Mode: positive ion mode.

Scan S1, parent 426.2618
[285.2431,100] [C17H33O3+] | [171.1171,16] [C13H15+] | [133.1014,45] [C10H13+] | [119.0856,11] [C9H11+] | [115.0393,15] [C5H7O3+] | [109.1014,15] [C8H13+] | [107.0857,18] [C8H11+] | [105.0702,17] [C8H9+] | [103.0391,12] [C4H7O3+] | [99.0444,18] [C5H7O2+] | [95.0858,19] [C7H11+] | [93.0700,11] [C7H9+] | [91.0544,22] [C7H7+] | [81.0701,14] [C6H9+]
Annotation?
Lipid: LPE 14:0 (C19H40NO7P, [M+H]+). Retention time: 581 s.

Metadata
Source given for the study: environmental samples
Instrument: Q Exactive
Preparation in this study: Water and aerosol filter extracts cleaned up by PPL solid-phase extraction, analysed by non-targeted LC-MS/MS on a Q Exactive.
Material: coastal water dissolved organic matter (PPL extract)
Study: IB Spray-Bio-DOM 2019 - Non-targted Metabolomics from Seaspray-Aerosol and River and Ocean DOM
